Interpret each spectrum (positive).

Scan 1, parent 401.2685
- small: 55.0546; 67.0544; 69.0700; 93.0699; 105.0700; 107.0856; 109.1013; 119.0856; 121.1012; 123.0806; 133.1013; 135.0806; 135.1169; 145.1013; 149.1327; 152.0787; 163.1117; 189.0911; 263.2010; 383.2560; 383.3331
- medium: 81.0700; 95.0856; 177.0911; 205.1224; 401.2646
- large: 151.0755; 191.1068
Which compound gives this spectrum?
Composition C25H37O4+; not identified further. Class: Prenol lipids. (p = 1.00). tR 187 s.
Fragment ions: m/z 67.0544 C5H7+; m/z 69.0700 C5H9+; m/z 81.0700 C6H9+; m/z 93.0699 C7H9+; m/z 95.0856 C7H11+; m/z 105.0700 C8H9+; m/z 107.0856 C8H11+; m/z 109.1013 C8H13+; m/z 119.0856 C9H11+; m/z 121.1012 C9H13+; m/z 123.0806 C8H11O+; m/z 133.1013 C10H13+; m/z 135.0806 C9H11O+; m/z 135.1169 C10H15+; m/z 149.1327 C11H17+; m/z 151.0755 C9H11O2+; m/z 177.0911 C11H13O2+; m/z 189.0911 C12H13O2+; m/z 191.1068 C12H15O2+; m/z 205.1224 C13H17O2+ (C12H20O2 lost); m/z 263.2010 C17H27O2+ (C8H10O2 lost); m/z 401.2646 C25H37O4+ (precursor)

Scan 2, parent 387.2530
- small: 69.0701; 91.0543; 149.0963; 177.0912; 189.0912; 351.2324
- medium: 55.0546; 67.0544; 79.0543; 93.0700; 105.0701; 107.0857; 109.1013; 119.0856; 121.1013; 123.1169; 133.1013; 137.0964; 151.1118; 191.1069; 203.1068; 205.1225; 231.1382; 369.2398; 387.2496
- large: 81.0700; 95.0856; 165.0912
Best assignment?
Composition C24H35O4+; not identified further. (p = 1.00). tR 187 s.
Possible structures for C24H34O4 [M+H]+ (probability): 9'-Carboxy-alpha-tocotrienol, CC(=CCCC1(C)CCc2c(C)c(O)c(C)c(C)c2O1)CCC=C(C)C(=O)O: 0.11; CC(=CCCC1(C)CCc2cc(O)cc(C)c2O1)CCC=C(C)CCC(=O)O: 0.03; not listed: 0.86
Fragment ions: m/z 55.0546 C4H7+; m/z 67.0544 C5H7+; m/z 69.0701 C5H9+; m/z 79.0543 C6H7+; m/z 81.0700 C6H9+; m/z 91.0543 C7H7+; m/z 93.0700 C7H9+; m/z 95.0856 C7H11+; m/z 105.0701 C8H9+; m/z 107.0857 C8H11+; m/z 109.1013 C8H13+; m/z 119.0856 C9H11+; m/z 121.1013 C9H13+; m/z 123.1169 C9H15+; m/z 133.1013 C10H13+; m/z 137.0964 C9H13O+; m/z 149.0963 C10H13O+; m/z 151.1118 C10H15O+; m/z 165.0912 C10H13O2+; m/z 177.0912 C11H13O2+; m/z 189.0912 C12H13O2+ (C12H22O2 lost); m/z 191.1069 C12H15O2+ (C12H20O2 lost); m/z 203.1068 C13H15O2+ (C11H20O2 lost); m/z 205.1225 C13H17O2+ (C11H18O2 lost); m/z 231.1382 C15H19O2+ (C9H16O2 lost); m/z 351.2324 C24H31O2+ (2 H2O lost); m/z 387.2496 C24H35O4+ (precursor)

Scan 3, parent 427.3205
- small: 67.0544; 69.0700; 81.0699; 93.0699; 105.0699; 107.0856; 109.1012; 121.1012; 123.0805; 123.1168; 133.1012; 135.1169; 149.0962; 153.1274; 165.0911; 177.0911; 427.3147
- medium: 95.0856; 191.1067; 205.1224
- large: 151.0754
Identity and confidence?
Composition C28H43O3+; not identified further. Class: Prenol lipids. (p = 1.00). tR 188 s.
Possible structures for C28H42O3 [M+H]+ (probability): 13'-Hydroxy-gamma-tocotrienol, CC(=CCCC(C)=CCCC(C)=CCCC1(C)CCc2cc(O)c(C)c(C)c2O1)CO: 0.17; not listed: 0.83
Fragment ions: m/z 67.0544 C5H7+; m/z 81.0699 C6H9+; m/z 93.0699 C7H9+; m/z 95.0856 C7H11+; m/z 107.0856 C8H11+; m/z 109.1012 C8H13+; m/z 123.0805 C8H11O+; m/z 123.1168 C9H15+; m/z 135.1169 C10H15+; m/z 151.0754 C9H11O2+; m/z 165.0911 C10H13O2+; m/z 177.0911 C11H13O2+; m/z 191.1067 C12H15O2+; m/z 205.1224 C13H17O2+

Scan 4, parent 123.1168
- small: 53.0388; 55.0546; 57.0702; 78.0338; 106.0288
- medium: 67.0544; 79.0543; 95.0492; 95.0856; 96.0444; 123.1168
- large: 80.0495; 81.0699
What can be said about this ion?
Composition C9H15+; not identified further. (p = 1.00). tR 188 s.
Fragment ions: m/z 67.0544 C5H7+ (C4H8 lost); m/z 79.0543 C6H7+ (C3H8 lost); m/z 81.0699 C6H9+ (C3H6 lost); m/z 95.0856 C7H11+ (C2H4 lost); m/z 123.1168 C9H15+ (precursor)

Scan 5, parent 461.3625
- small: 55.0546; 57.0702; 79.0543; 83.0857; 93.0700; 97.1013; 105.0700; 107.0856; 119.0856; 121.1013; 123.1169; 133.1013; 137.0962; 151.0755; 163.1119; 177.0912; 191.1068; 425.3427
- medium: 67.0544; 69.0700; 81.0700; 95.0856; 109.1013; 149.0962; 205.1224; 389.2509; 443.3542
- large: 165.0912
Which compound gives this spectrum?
Composition C29H49O4+; not identified further. Class: Prenol lipids. (p = 1.00). tR 190 s.
Fragment ions: m/z 55.0546 C4H7+; m/z 57.0702 C4H9+; m/z 67.0544 C5H7+; m/z 69.0700 C5H9+; m/z 79.0543 C6H7+; m/z 81.0700 C6H9+; m/z 83.0857 C6H11+; m/z 93.0700 C7H9+; m/z 95.0856 C7H11+; m/z 97.1013 C7H13+; m/z 105.0700 C8H9+; m/z 107.0856 C8H11+; m/z 109.1013 C8H13+; m/z 119.0856 C9H11+; m/z 121.1013 C9H13+; m/z 123.1169 C9H15+; m/z 133.1013 C10H13+; m/z 137.0962 C9H13O+; m/z 149.0962 C10H13O+; m/z 151.0755 C9H11O2+; m/z 163.1119 C11H15O+; m/z 165.0912 C10H13O2+; m/z 177.0912 C11H13O2+; m/z 191.1068 C12H15O2+; m/z 205.1224 C13H17O2+; m/z 425.3427 C29H45O2+ (2 H2O lost)

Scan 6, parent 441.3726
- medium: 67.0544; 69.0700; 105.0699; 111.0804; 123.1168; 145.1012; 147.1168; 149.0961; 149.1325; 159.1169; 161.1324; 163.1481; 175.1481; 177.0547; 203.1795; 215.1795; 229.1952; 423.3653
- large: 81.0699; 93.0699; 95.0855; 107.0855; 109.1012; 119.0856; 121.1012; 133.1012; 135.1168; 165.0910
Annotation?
Composition C30H49O2+; not identified further. Class: Prenol lipids. (p = 1.00). tR 191 s.
Fragment ions: m/z 67.0544 C5H7+; m/z 69.0700 C5H9+; m/z 81.0699 C6H9+; m/z 93.0699 C7H9+; m/z 95.0855 C7H11+; m/z 105.0699 C8H9+; m/z 107.0855 C8H11+; m/z 109.1012 C8H13+; m/z 111.0804 C7H11O+; m/z 119.0856 C9H11+; m/z 121.1012 C9H13+; m/z 123.1168 C9H15+; m/z 133.1012 C10H13+; m/z 135.1168 C10H15+; m/z 145.1012 C11H13+; m/z 147.1168 C11H15+; m/z 149.0961 C10H13O+; m/z 149.1325 C11H17+; m/z 159.1169 C12H15+; m/z 161.1324 C12H17+; m/z 163.1481 C12H19+; m/z 165.0910 C10H13O2+; m/z 175.1481 C13H19+; m/z 203.1795 C15H23+; m/z 215.1795 C16H23+; m/z 229.1952 C17H25+

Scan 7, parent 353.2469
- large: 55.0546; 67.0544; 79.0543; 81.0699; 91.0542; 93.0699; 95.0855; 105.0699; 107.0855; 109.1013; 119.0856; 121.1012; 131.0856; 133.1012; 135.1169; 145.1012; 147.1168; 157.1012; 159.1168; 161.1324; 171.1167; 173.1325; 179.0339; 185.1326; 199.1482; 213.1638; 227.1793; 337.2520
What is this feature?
Composition C24H33O2+; not identified further. (p = 0.91). tR 193 s.
Fragment ions: m/z 55.0546 C4H7+; m/z 67.0544 C5H7+; m/z 79.0543 C6H7+; m/z 81.0699 C6H9+; m/z 91.0542 C7H7+; m/z 93.0699 C7H9+; m/z 95.0855 C7H11+; m/z 105.0699 C8H9+; m/z 107.0855 C8H11+; m/z 109.1013 C8H13+; m/z 119.0856 C9H11+; m/z 121.1012 C9H13+; m/z 131.0856 C10H11+; m/z 133.1012 C10H13+; m/z 135.1169 C10H15+; m/z 145.1012 C11H13+; m/z 147.1168 C11H15+; m/z 157.1012 C12H13+ (C12H20O2 lost); m/z 159.1168 C12H15+ (C12H18O2 lost); m/z 161.1324 C12H17+ (C12H16O2 lost); m/z 171.1167 C13H15+ (C11H18O2 lost); m/z 173.1325 C13H17+ (C11H16O2 lost); m/z 185.1326 C14H17+ (C10H16O2 lost); m/z 199.1482 C15H19+ (C9H14O2 lost); m/z 213.1638 C16H21+ (C8H12O2 lost); m/z 227.1793 C17H23+ (C7H10O2 lost)

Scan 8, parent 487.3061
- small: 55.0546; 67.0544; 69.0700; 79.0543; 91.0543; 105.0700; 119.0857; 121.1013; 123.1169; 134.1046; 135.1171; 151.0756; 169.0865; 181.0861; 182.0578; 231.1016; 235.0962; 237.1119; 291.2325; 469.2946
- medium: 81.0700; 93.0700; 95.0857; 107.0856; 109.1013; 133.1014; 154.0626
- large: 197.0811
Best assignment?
Composition C29H43O6+; not identified further. Class: Prenol lipids. (p = 1.00). tR 196 s.
Fragment ions: m/z 55.0546 C4H7+; m/z 67.0544 C5H7+; m/z 69.0700 C5H9+; m/z 79.0543 C6H7+; m/z 81.0700 C6H9+; m/z 91.0543 C7H7+; m/z 93.0700 C7H9+; m/z 95.0857 C7H11+; m/z 105.0700 C8H9+; m/z 107.0856 C8H11+; m/z 109.1013 C8H13+; m/z 119.0857 C9H11+; m/z 121.1013 C9H13+; m/z 123.1169 C9H15+; m/z 133.1014 C10H13+; m/z 135.1171 C10H15+; m/z 151.0756 C9H11O2+; m/z 154.0626 C8H10O3+•; m/z 169.0865 C9H13O3+; m/z 181.0861 C10H13O3+; m/z 197.0811 C10H13O4+; m/z 231.1016 C14H15O3+; m/z 235.0962 C13H15O4+; m/z 237.1119 C13H17O4+; m/z 291.2325 C19H31O2+ (C10H12O4 lost); m/z 469.2946 C29H41O5+ (H2O lost)

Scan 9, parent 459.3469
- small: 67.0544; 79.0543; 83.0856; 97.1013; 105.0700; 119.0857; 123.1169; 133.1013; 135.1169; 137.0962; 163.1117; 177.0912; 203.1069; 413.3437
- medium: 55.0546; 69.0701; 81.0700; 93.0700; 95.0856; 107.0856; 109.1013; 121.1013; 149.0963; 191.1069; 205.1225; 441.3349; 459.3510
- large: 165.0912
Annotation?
Composition C29H47O4+; not identified further. Class: Prenol lipids. (p = 0.97). tR 198 s.
Fragment ions: m/z 55.0546 C4H7+; m/z 67.0544 C5H7+; m/z 69.0701 C5H9+; m/z 79.0543 C6H7+; m/z 81.0700 C6H9+; m/z 83.0856 C6H11+; m/z 93.0700 C7H9+; m/z 95.0856 C7H11+; m/z 97.1013 C7H13+; m/z 105.0700 C8H9+; m/z 107.0856 C8H11+; m/z 109.1013 C8H13+; m/z 119.0857 C9H11+; m/z 121.1013 C9H13+; m/z 123.1169 C9H15+; m/z 133.1013 C10H13+; m/z 135.1169 C10H15+; m/z 137.0962 C9H13O+; m/z 149.0963 C10H13O+; m/z 163.1117 C11H15O+; m/z 165.0912 C10H13O2+; m/z 177.0912 C11H13O2+; m/z 191.1069 C12H15O2+; m/z 203.1069 C13H15O2+; m/z 205.1225 C13H17O2+; m/z 459.3510 C29H47O4+ (precursor)

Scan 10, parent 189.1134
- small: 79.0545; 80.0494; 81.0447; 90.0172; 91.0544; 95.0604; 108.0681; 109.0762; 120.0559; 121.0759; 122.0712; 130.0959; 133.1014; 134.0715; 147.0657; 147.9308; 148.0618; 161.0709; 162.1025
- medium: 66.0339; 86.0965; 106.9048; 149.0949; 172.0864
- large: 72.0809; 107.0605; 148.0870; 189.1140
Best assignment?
Composition C10H13N4+; not identified further. (p = 1.00). tR 265 s.
Fragment ions: m/z 66.0339 C4H4N+ (C6H9N3 lost); m/z 72.0809 C4H10N+ (C6H3N3 lost); m/z 79.0545 C6H7+ (C4H6N4 lost); m/z 80.0494 C5H6N+ (C5H7N3 lost); m/z 91.0544 C7H7+ (C3H6N4 lost); m/z 95.0604 C5H7N2+ (C5H6N2 lost); m/z 107.0605 C6H7N2+ (C4H6N2 lost); m/z 109.0762 C6H9N2+ (C4H4N2 lost); m/z 120.0559 C6H6N3+ (C4H7N lost); m/z 121.0759 C7H9N2+ (C3H4N2 lost); m/z 122.0712 C6H8N3+ (C4H5N lost); m/z 134.0715 C7H8N3+ (C3H5N lost); m/z 147.0657 C7H7N4+ (C3H6 lost); m/z 148.0870 C8H10N3+ (C2H3N lost); m/z 149.0949 C8H11N3+•; m/z 162.1025 C9H12N3+ (HCN lost); m/z 172.0864 C10H10N3+ (NH3 lost); m/z 189.1140 C10H13N4+ (precursor)

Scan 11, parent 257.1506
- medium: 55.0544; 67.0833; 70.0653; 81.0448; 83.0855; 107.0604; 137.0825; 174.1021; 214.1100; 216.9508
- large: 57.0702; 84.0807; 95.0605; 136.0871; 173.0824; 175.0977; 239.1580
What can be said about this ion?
Composition C13H17N6+; not identified further. Another ion of the same compound would help confirm this. (p = 0.90). tR 311 s.
Fragment ions: m/z 55.0544 C4H7+; m/z 57.0702 C4H9+; m/z 70.0653 C4H8N+ (C9H9N5 lost); m/z 81.0448 C4H5N2+ (C9H12N4 lost); m/z 83.0855 C6H11+ (C7H6N6 lost); m/z 84.0807 C5H10N+ (C8H7N5 lost); m/z 95.0605 C5H7N2+ (C8H10N4 lost); m/z 107.0604 C6H7N2+ (C7H10N4 lost); m/z 136.0871 C7H10N3+ (C6H7N3 lost); m/z 137.0825 C6H9N4+ (C7H8N2 lost); m/z 173.0824 C9H9N4+ (C4H8N2 lost); m/z 174.1021 C10H12N3+ (C3H5N3 lost); m/z 175.0977 C9H11N4+ (C4H6N2 lost)

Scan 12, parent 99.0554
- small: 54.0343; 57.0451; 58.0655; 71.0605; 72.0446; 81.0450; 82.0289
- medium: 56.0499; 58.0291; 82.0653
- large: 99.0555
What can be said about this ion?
Composition C4H7N2O+; not identified further. (p = 1.00). tR 335 s.
Fragment ions: m/z 56.0499 C3H6N+ (HNCO lost); m/z 57.0451 C2H5N2+ (C2H2O lost); m/z 58.0291 C2H4NO+ (C2H3N lost); m/z 71.0605 C3H7N2+ (CO lost); m/z 72.0446 C3H6NO+ (HCN lost); m/z 81.0450 C4H5N2+ (H2O lost); m/z 82.0289 C4H4NO+ (NH3 lost); m/z 99.0555 C4H7N2O+ (precursor)

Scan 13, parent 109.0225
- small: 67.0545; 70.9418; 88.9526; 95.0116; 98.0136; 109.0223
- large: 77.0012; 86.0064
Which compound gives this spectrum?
No annotation. tR 365 s.

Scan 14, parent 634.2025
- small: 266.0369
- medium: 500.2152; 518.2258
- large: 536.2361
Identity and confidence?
No confident match or formula. tR 365 s.

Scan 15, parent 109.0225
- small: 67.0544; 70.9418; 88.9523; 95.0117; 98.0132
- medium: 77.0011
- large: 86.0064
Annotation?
No confident match or formula. tR 376 s.

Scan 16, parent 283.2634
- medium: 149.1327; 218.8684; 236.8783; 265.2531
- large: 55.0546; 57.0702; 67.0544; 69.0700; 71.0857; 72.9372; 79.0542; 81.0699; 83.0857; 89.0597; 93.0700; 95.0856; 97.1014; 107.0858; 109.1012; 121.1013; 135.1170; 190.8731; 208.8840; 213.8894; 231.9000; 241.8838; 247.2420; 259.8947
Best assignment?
Composition C18H35O2+; not identified further. Class: Fatty Acyls. (p = 1.00). tR 388 s.
Fragment ions: m/z 55.0546 C4H7+; m/z 57.0702 C4H9+; m/z 67.0544 C5H7+; m/z 69.0700 C5H9+; m/z 71.0857 C5H11+; m/z 79.0542 C6H7+; m/z 81.0699 C6H9+; m/z 83.0857 C6H11+; m/z 93.0700 C7H9+ (C11H26O2 lost); m/z 95.0856 C7H11+ (C11H24O2 lost); m/z 97.1014 C7H13+ (C11H22O2 lost); m/z 107.0858 C8H11+ (C10H24O2 lost); m/z 109.1012 C8H13+ (C10H22O2 lost); m/z 121.1013 C9H13+ (C9H22O2 lost); m/z 135.1170 C10H15+ (C8H20O2 lost); m/z 149.1327 C11H17+ (C7H18O2 lost); m/z 247.2420 C18H31+ (2 H2O lost); m/z 265.2531 C18H33O+ (H2O lost)

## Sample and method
Organism or sample type: Mus musculus
Acquired on: Q Exactive
Preparation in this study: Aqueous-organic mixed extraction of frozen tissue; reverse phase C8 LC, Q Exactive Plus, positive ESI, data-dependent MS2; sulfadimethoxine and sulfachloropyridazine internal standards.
Material: colon contents
Time: 12 days post infection
Treatment: Trypanosoma cruzi infection
Method: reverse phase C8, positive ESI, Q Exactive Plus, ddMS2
Study: Mice GIMap Large-Intestine Positive
MassIVE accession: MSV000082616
